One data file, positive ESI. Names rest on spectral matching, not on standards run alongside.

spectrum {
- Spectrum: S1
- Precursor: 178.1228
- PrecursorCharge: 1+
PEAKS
	[58.066,16] (C3H8N+)
	[72.937,2]
	[88.021,6]
	[91.054,11] (C7H7+ loss of C4H9NO)
	[113.964,2]
	[119.049,49] (C8H7O+ loss of C3H9N)
	[131.974,4]
	[141.959,2]
	[155.975,8]
	[178.123,100] (C11H16NO+ (precursor))
}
Composition C11H16NO+; not identified further. Eluted at 9.9 min.
Chance of each structure for C11H16NO [M]+: (3-formylphenyl)methyl-trimethylazanium, C[N+](C)(C)Cc1cccc(C=O)c1 (0.28); (2-formylphenyl)methyl-trimethylazanium, C[N+](C)(C)Cc1ccccc1C=O (0.27); trimethyl(phenacyl)azanium, C[N+](C)(C)CC(=O)c1ccccc1 (0.16); (4-formylphenyl)methyl-trimethylazanium, C[N+](C)(C)Cc1ccc(C=O)cc1 (0.04); something else (0.25)

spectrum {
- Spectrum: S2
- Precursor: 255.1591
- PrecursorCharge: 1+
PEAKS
	[57.070,9] (C4H9+)
	[109.101,18] (C8H13+)
	[125.096,6] (C8H13O+)
	[137.096,8] (C9H13O+)
	[139.075,14] (C8H11O2+)
	[149.133,14] (C11H17+)
	[151.148,11] (C11H19+)
	[167.143,9] (C11H19O+ loss of C3H4O3)
	[195.138,100] (C12H19O2+ loss of C2H4O2)
	[255.160,8] (C14H23O4+ (precursor))
}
Composition C14H23O4+; not identified further. Eluted at 10.4 min.

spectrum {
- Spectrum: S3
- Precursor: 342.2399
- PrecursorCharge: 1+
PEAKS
	[70.065,98] (C4H8N+)
	[86.097,23] (C5H12N+)
	[183.149,19] (C10H19N2O+)
	[211.144,13] (C11H19N2O2+)
	[229.155,100] (C11H21N2O3+)
	[230.158,5]
	[342.239,16] (C17H32N3O4+ (precursor))
}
Neutral formula C17H31N3O4 ([M+H]+); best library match diprotin A, SMILES CCC(C)C(N)C(=O)N1CCCC1C(=O)NC(C(=O)O)C(C)CC. Regioisomers cannot be ruled out by MS2. Eluted at 10.1 min.

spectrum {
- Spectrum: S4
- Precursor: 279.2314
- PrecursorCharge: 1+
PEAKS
	[67.055,70] (C5H7+)
	[71.086,20] (C5H11+)
	[81.070,90] (C6H9+)
	[95.085,100] (C7H11+)
	[109.101,76] (C8H13+)
	[124.087,50]
	[156.011,19]
	[204.043,94]
	[219.057,50]
	[279.232,79] (C18H31O2+ (precursor))
}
Composition C18H31O2+; not identified further. Eluted at 10.5 min.

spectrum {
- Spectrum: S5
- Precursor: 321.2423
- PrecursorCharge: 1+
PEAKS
	[69.070,4] (C5H9+)
	[95.085,10] (C7H11+)
	[109.101,4] (C8H13+)
	[123.081,15] (C8H11O+)
	[179.143,49] (C12H19O+)
	[256.842,5]
	[265.179,17] (C16H25O3+ loss of C4H8)
	[274.854,16]
	[303.231,9] (C20H31O2+ loss of H2O)
	[321.242,100] (C20H33O3+ (precursor))
}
Composition C20H33O3+; not identified further. Eluted at 10.6 min.

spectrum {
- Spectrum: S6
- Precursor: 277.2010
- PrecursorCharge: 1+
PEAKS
	[57.070,26] (C4H9+)
	[59.050,100] (C3H7O+)
	[71.086,6] (C5H11+)
	[87.044,22] (C4H7O2+)
	[89.060,8] (C4H9O2+)
	[93.070,5] (C7H9+)
	[95.086,7] (C7H11+)
	[109.101,5] (C8H13+)
	[235.168,5]
	[249.221,5]
}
Likely formula C14H28O5 ([M+H]+, ion C14H29O5+). Eluted at 10.6 min.

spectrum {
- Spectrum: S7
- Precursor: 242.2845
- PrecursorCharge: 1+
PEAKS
	[57.070,33] (C4H9+)
	[71.086,21] (C5H11+)
	[85.101,15] (C6H13+)
	[95.086,3]
	[242.284,100] (C16H36N+ (precursor))
}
Composition C16H36N+; not identified further. Likely class: Organonitrogen compounds. Eluted at 10.5 min.

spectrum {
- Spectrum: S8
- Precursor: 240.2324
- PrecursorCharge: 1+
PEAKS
	[60.045,11] (C2H6NO+)
	[69.070,14] (C5H9+)
	[83.086,16] (C6H11+)
	[84.045,5] (C4H6NO+)
	[97.101,11] (C7H13+)
	[109.102,5] (C8H13+)
	[198.222,14] (C13H28N+ loss of C2H2O)
	[200.202,4] (C12H26NO+ loss of C3H4)
	[200.238,5]
	[240.233,100] (C15H30NO+ (precursor))
}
Composition C15H30NO+; not identified further. Eluted at 10.3 min.

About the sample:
Mass spectrometer: Q Exactive
Study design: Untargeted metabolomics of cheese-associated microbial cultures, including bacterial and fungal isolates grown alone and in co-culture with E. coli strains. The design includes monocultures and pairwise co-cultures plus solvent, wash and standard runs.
Run type: blank
Method: C18 RP-UHPLC positive, Q Exactive
Data set: cheese cultures - Jan 2018
MassIVE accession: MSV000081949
